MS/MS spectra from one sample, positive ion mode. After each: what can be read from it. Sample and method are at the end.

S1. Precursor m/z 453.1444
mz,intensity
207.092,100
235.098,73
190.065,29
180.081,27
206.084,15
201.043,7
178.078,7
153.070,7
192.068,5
Ion formula C22H22ClN6O3+; adduct and structure open. Confidence 0.93. Elutes at 443 s.
Peak assignments: 153.070: C12H9+; 180.081: C13H10N+; 190.065: C14H8N+; 201.043: C8H10ClN2O2+; 206.084: C14H10N2+•; 207.092: C14H11N2+; 235.098: C14H11N4+

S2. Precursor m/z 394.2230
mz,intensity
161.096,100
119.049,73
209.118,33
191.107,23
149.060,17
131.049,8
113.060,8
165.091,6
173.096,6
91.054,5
Ion C21H32NO6+, likely [M+NH4]+ of C21H28O6; structure open. Likely class: Benzene and substituted derivatives. Confidence 0.98. Elutes at 447 s.
Peak assignments: 91.054: C7H7+; 113.060: C6H9O2+; 119.049: C8H7O+; 131.049: C9H7O+; 149.060: C9H9O2+; 161.096: C11H13O+; 165.091: C10H13O2+; 173.096: C12H13O+; 191.107: C12H15O2+; 209.118: C12H17O3+ (loss of C9H15NO3)
Possible structures for C21H28O6 [M+NH4]+ (probability): Bisphenol A bis(2,3-dihydroxypropyl) ether, CC(C)(c1ccc(OCC(O)CO)cc1)c1ccc(OCC(O)CO)cc1 33%; CC(C)(c1ccccc1OCC(O)CO)c1ccccc1OCC(O)CO 4%; other 63%

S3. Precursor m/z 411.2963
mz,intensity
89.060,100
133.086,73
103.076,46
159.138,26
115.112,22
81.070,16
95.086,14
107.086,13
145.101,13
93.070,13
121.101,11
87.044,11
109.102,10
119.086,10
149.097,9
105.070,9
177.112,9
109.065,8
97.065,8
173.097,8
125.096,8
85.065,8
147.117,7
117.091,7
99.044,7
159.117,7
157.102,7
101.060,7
Ion C20H43O8+, likely [M+H]+ of C20H42O8; structure open. Likely class: Organooxygen compounds. Confidence 0.93. Elutes at 448 s.
Peak assignments: 81.070: C6H9+; 85.065: C5H9O+; 87.044: C4H7O2+; 89.060: C4H9O2+; 93.070: C7H9+; 95.086: C7H11+; 97.065: C6H9O+; 99.044: C5H7O2+; 101.060: C5H9O2+; 103.076: C5H11O2+; 105.070: C8H9+; 107.086: C8H11+; 109.065: C7H9O+; 109.102: C8H13+; 115.112: C7H15O+; 117.091: C6H13O2+; 119.086: C9H11+; 121.101: C9H13+; 125.096: C8H13O+; 145.101: C11H13+; 147.117: C11H15+; 149.097: C10H13O+; 157.102: C12H13+; 159.117: C12H15+; 159.138: C9H19O2+; 173.097: C12H13O+; 177.112: C8H17O4+

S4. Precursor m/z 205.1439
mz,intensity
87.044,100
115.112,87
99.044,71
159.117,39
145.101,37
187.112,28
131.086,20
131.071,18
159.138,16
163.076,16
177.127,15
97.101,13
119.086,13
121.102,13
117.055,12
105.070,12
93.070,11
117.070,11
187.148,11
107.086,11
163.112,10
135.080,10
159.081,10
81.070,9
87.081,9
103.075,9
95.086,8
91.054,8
Ion C10H21O4+, likely [M+H]+ of C10H20O4; structure open. Confidence 0.93. Elutes at 450 s.
Peak assignments: 81.070: C6H9+ (loss of C4H12O4); 87.044: C4H7O2+ (loss of C6H14O2); 87.081: C5H11O+ (loss of C5H10O3); 91.054: C7H7+ (loss of C3H14O4); 93.070: C7H9+ (loss of C3H12O4); 95.086: C7H11+ (loss of C3H10O4); 97.101: C7H13+ (loss of C3H8O4); 99.044: C5H7O2+ (loss of C5H14O2); 103.075: C5H11O2+ (loss of C5H10O2); 105.070: C8H9+ (loss of C2H12O4); 107.086: C8H11+ (loss of C2H10O4); 115.112: C7H15O+ (loss of C3H6O3); 117.055: C5H9O3+ (loss of C5H12O); 117.070: C9H9+ (loss of CH12O4); 119.086: C9H11+ (loss of CH10O4); 121.102: C9H13+ (loss of CH8O4); 131.071: C6H11O3+ (loss of C4H10O); 135.080: C9H11O+ (loss of CH10O3); 159.138: C9H19O2+ (loss of CH2O2)

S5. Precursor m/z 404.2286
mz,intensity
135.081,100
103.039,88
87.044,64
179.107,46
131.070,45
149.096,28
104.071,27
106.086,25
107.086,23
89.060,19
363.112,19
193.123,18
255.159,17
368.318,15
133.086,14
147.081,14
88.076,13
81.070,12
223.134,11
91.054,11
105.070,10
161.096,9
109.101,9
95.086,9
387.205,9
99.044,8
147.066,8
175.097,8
Tentative composition C19H34NO8+. Confidence 0.90. Elutes at 454 s.
Peak assignments: 81.070: C6H9+; 87.044: C4H7O2+; 89.060: C4H9O2+; 91.054: C7H7+; 95.086: C7H11+; 99.044: C5H7O2+; 103.039: C4H7O3+; 105.070: C8H9+; 107.086: C8H11+; 109.101: C8H13+; 131.070: C6H11O3+; 135.081: C9H11O+; 147.066: C6H11O4+; 147.081: C10H11O+; 149.096: C10H13O+; 161.096: C11H13O+; 175.097: C8H15O4+; 179.107: C11H15O2+; 193.123: C12H17O2+; 223.134: C13H19O3+ (loss of C6H15NO5); 255.159: C14H23O4+ (loss of C5H11NO4)

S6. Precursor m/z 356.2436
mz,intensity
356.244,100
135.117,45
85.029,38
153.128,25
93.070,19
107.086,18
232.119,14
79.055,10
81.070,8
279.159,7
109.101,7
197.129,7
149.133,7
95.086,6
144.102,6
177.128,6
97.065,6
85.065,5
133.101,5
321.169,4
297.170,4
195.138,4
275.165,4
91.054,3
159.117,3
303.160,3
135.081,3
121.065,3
acylcarnitine; CAR 12:2;O; C19H33NO5; [M+H]+. The places of the oxygens and of any double bond are not determined. Elutes at 455 s.
Peak assignments: 79.055: C6H7+; 81.070: C6H9+; 85.029: C4H5O2+; 85.065: C5H9O+; 91.054: C7H7+; 93.070: C7H9+; 95.086: C7H11+; 97.065: C6H9O+; 107.086: C8H11+; 109.101: C8H13+; 121.065: C8H9O+; 135.081: C9H11O+; 135.117: C10H15+; 144.102: C7H14NO2+; 149.133: C11H17+; 153.128: C10H17O+; 159.117: C12H15+ (loss of C7H19NO5); 177.128: C12H17O+ (loss of C7H17NO4); 195.138: C12H19O2+ (loss of C7H15NO3); 232.119: C10H18NO5+ (loss of C9H16); 275.165: C17H23O3+ (loss of C2H11NO2); 279.159: C16H23O4+ (loss of C3H11NO); 297.170: C16H25O5+ (loss of C3H9N); 356.244: C19H34NO5+ (precursor)

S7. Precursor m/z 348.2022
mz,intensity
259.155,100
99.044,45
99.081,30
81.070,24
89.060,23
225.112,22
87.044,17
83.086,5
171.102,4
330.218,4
Ion C16H30NO7+, likely [M+NH4]+ of C16H26O7; structure open. Confidence 0.98. Elutes at 457 s.
Peak assignments: 81.070: C6H9+; 83.086: C6H11+; 87.044: C4H7O2+; 89.060: C4H9O2+; 99.044: C5H7O2+; 99.081: C6H11O+; 171.102: C9H15O3+ (loss of C7H15NO4); 259.155: C13H23O5+ (loss of C3H7NO2)

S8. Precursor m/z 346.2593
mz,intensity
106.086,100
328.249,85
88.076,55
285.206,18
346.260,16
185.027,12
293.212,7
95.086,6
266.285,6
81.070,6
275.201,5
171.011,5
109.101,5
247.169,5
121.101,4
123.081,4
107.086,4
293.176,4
Ion C18H36NO5+, likely [M+H]+ of C18H35NO5; structure open. Confidence 0.98. Elutes at 458 s.
Peak assignments: 81.070: C6H9+; 88.076: C4H10NO+; 95.086: C7H11+; 106.086: C4H12NO2+; 107.086: C8H11+; 109.101: C8H13+; 121.101: C9H13+; 123.081: C8H11O+; 247.169: C16H23O2+ (loss of C2H13NO3); 275.201: C18H27O2+ (loss of H9NO3); 285.206: C16H29O4+ (loss of C2H7NO); 293.212: C18H29O3+ (loss of 2 H2O + NH3); 328.249: C18H34NO4+ (loss of H2O); 346.260: C18H36NO5+ (precursor)

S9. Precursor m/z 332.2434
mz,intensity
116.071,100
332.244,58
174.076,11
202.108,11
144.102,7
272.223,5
Tentative composition C17H34NO5+. Confidence 0.85. Elutes at 459 s.
Peak assignments: 116.071: C5H10NO2+; 144.102: C7H14NO2+ (loss of C10H20O3); 174.076: C7H12NO4+ (loss of C10H22O); 202.108: C9H16NO4+ (loss of C8H18O); 272.223: C15H30NO3+ (loss of C2H4O2); 332.244: C17H34NO5+ (precursor)

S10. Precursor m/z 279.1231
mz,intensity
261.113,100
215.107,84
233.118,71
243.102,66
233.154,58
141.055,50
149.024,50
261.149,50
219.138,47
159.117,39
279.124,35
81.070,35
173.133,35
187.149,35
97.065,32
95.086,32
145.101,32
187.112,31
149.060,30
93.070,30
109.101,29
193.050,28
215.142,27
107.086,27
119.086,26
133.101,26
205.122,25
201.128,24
Ion formula C15H19O5+; adduct and structure open. Confidence 1.00. Elutes at 459 s.
Peak assignments: 81.070: C6H9+ (loss of C9H10O5); 93.070: C7H9+ (loss of C8H10O5); 95.086: C7H11+ (loss of C8H8O5); 97.065: C6H9O+ (loss of C9H10O4); 107.086: C8H11+ (loss of C7H8O5); 109.101: C8H13+ (loss of C7H6O5); 119.086: C9H11+ (loss of C6H8O5); 141.055: C7H9O3+ (loss of C8H10O2); 145.101: C11H13+ (loss of C4H6O5); 149.024: C8H5O3+ (loss of C7H14O2); 149.060: C9H9O2+ (loss of C6H10O3); 159.117: C12H15+ (loss of C3H4O5); 173.133: C13H17+ (loss of C2H2O5); 187.112: C13H15O+ (loss of C2H4O4); 193.050: C10H9O4+ (loss of C5H10O); 201.128: C14H17O+ (loss of CH2O4); 205.122: C13H17O2+ (loss of C2H2O3); 215.107: C14H15O2+ (loss of CH2O2 + H2O); 233.118: C14H17O3+ (loss of CH2O2); 243.102: C15H15O3+ (loss of 2 H2O); 261.113: C15H17O4+ (loss of H2O); 279.124: C15H19O5+ (precursor)

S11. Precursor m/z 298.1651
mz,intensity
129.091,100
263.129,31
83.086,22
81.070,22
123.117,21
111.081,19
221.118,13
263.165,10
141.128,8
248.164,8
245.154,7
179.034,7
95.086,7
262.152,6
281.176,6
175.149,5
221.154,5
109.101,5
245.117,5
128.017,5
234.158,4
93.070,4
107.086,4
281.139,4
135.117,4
Ion C15H24NO5+, likely [M+NH4]+ of C15H20O5; structure open. Confidence 0.95. Elutes at 461 s.
Peak assignments: 81.070: C6H9+; 83.086: C6H11+; 93.070: C7H9+; 95.086: C7H11+; 107.086: C8H11+ (loss of C7H13NO5); 109.101: C8H13+ (loss of C7H11NO5); 111.081: C7H11O+ (loss of C8H13NO4); 123.117: C9H15+ (loss of C6H9NO5); 129.091: C7H13O2+ (loss of C8H11NO3); 135.117: C10H15+ (loss of C5H9NO5); 141.128: C9H17O+ (loss of C6H7NO4); 175.149: C13H19+ (loss of C2H5NO5); 221.118: C13H17O3+ (loss of C2H7NO2); 221.154: C14H21O2+ (loss of CH3NO3); 245.117: C15H17O3+ (loss of 2 H2O + NH3); 263.129: C15H19O4+ (loss of H2O + NH3); 281.139: C15H21O5+ (loss of NH3)

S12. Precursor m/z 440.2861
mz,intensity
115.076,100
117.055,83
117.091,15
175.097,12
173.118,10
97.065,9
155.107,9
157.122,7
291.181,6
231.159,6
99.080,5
Ion C20H42NO9+, likely [M+NH4]+ of C20H38O9; structure open. Confidence 0.94. Elutes at 461 s.
Peak assignments: 97.065: C6H9O+; 99.080: C6H11O+; 115.076: C6H11O2+; 117.055: C5H9O3+; 117.091: C6H13O2+; 155.107: C9H15O2+; 157.122: C9H17O2+; 173.118: C9H17O3+; 175.097: C8H15O4+; 231.159: C12H23O4+; 291.181: C14H27O6+ (loss of C6H15NO3)

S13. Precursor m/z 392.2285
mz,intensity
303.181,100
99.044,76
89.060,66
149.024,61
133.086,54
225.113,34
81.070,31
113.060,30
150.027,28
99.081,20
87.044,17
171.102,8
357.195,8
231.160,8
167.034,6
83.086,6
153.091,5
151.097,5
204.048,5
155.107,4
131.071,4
Tentative composition C18H34NO8+. Confidence 0.81. Elutes at 465 s.
Peak assignments: 81.070: C6H9+; 83.086: C6H11+; 87.044: C4H7O2+; 89.060: C4H9O2+; 99.044: C5H7O2+; 99.081: C6H11O+; 113.060: C6H9O2+; 131.071: C6H11O3+; 149.024: C8H5O3+; 151.097: C6H15O4+; 153.091: C9H13O2+; 155.107: C9H15O2+; 167.034: C8H7O4+; 171.102: C9H15O3+; 231.160: C12H23O4+ (loss of C6H11NO4); 303.181: C15H27O6+ (loss of C3H7NO2)

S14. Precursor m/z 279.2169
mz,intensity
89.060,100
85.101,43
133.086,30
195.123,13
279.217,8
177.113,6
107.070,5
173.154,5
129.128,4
Level 3: related to the [M+H]+ ion of Tetraethyleneglycol monobutyl ether, CCCCOCCOCCOCCOCCO, with +C2H4 (+28.0313 Da). 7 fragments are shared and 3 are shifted. Likely C14H30O5, observed as [M+H]+. The link is tentative. Elutes at 467 s.
Peak assignments: 85.101: C6H13+ (loss of C8H18O5); 89.060: C4H9O2+ (loss of C10H22O3); 107.070: C4H11O3+ (loss of C10H20O2); 129.128: C8H17O+ (loss of C6H14O4); 173.154: C10H21O2+ (loss of C4H10O3); 177.113: C8H17O4+ (loss of C6H14O); 195.123: C8H19O5+ (loss of C6H12); 279.217: C14H31O5+ (precursor)

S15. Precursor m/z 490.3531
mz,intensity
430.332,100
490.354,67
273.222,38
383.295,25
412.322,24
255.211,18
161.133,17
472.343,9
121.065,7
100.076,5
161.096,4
Ion formula C29H48NO5+; adduct and structure open. Likely class: Steroids and steroid derivatives. Confidence 0.99. Elutes at 469 s.
Peak assignments: 100.076: C5H10NO+; 121.065: C8H9O+; 161.096: C11H13O+; 161.133: C12H17+; 255.211: C19H27+; 273.222: C19H29O+; 383.295: C26H39O2+ (loss of C3H9NO3); 412.322: C27H42NO2+ (loss of C2H6O3); 430.332: C27H44NO3+ (loss of C2H4O2); 472.343: C29H46NO4+ (loss of H2O); 490.354: C29H48NO5+ (precursor)

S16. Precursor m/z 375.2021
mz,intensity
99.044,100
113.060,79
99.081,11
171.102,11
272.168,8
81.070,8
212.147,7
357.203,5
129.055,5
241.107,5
Ion C18H31O8+, likely [M+H]+ of C18H30O8; structure open. Confidence 0.95. Elutes at 470 s.
Peak assignments: 81.070: C6H9+; 99.044: C5H7O2+; 99.081: C6H11O+; 113.060: C6H9O2+; 129.055: C6H9O3+; 171.102: C9H15O3+; 241.107: C12H17O5+ (loss of C6H14O3)

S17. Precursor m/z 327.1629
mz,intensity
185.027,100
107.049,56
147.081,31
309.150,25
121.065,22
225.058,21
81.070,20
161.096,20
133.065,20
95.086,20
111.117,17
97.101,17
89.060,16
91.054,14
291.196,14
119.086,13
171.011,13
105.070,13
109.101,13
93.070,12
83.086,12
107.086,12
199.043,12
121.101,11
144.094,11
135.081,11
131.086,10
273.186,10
Tentative composition C17H27O4S+. Confidence 0.76. Elutes at 471 s.
Peak assignments: 81.070: C6H9+; 83.086: C6H11+; 91.054: C7H7+; 93.070: C7H9+; 95.086: C7H11+; 97.101: C7H13+; 105.070: C8H9+; 107.049: C7H7O+; 107.086: C8H11+; 109.101: C8H13+; 111.117: C8H15+; 119.086: C9H11+; 121.065: C8H9O+; 121.101: C9H13+; 131.086: C10H11+ (loss of C7H16O4S); 133.065: C9H9O+ (loss of C8H18O3S); 135.081: C9H11O+ (loss of C8H16O3S); 144.094: C11H12+•; 147.081: C10H11O+ (loss of C7H16O3S); 161.096: C11H13O+ (loss of C6H14O3S); 171.011: C7H7O3S+ (loss of C10H20O); 185.027: C8H9O3S+ (loss of C9H18O); 199.043: C9H11O3S+ (loss of C8H16O); 225.058: C11H13O3S+ (loss of C6H14O)

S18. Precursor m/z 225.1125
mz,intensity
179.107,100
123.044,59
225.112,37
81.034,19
Ion C12H17O4+, likely [M+H]+ of C12H16O4; structure open. Confidence 0.99. Elutes at 473 s.
Peak assignments: 81.034: C5H5O+ (loss of C7H12O3); 123.044: C7H7O2+ (loss of C5H10O2); 179.107: C11H15O2+ (loss of CH2O2); 225.112: C12H17O4+ (precursor)

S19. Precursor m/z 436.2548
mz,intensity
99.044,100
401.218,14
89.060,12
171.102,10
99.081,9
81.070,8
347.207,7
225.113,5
Ion C20H38NO9+, likely [M+NH4]+ of C20H34O9; structure open. Confidence 0.94. Elutes at 473 s.
Peak assignments: 81.070: C6H9+; 89.060: C4H9O2+; 99.044: C5H7O2+; 99.081: C6H11O+; 171.102: C9H15O3+; 225.113: C12H17O4+; 347.207: C17H31O7+ (loss of C3H7NO2); 401.218: C20H33O8+ (loss of H2O + NH3)

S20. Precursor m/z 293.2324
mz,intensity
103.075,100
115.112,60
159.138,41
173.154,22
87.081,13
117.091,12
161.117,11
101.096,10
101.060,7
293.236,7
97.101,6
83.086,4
Ion formula C15H33O5+; adduct and structure open. Likely class: Organooxygen compounds. Confidence 0.99. Elutes at 479 s.
Peak assignments: 83.086: C6H11+; 87.081: C5H11O+; 97.101: C7H13+ (loss of C8H20O5); 101.060: C5H9O2+ (loss of C10H24O3); 101.096: C6H13O+ (loss of C9H20O4); 103.075: C5H11O2+ (loss of C10H22O3); 115.112: C7H15O+ (loss of C8H18O4); 117.091: C6H13O2+ (loss of C9H20O3); 159.138: C9H19O2+ (loss of C6H14O3); 161.117: C8H17O3+ (loss of C7H16O2); 173.154: C10H21O2+ (loss of C5H12O3); 293.236: C15H33O5+ (precursor)

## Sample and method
Source given for the study: environmental samples
Mass spectrometer: Q Exactive
This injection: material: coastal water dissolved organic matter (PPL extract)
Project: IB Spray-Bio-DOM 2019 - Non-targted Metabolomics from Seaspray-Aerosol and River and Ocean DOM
Keywords: Sea Spray, Aerosol, DOM, Xenobiotics, Non-Targetd Metabolomics
Accession: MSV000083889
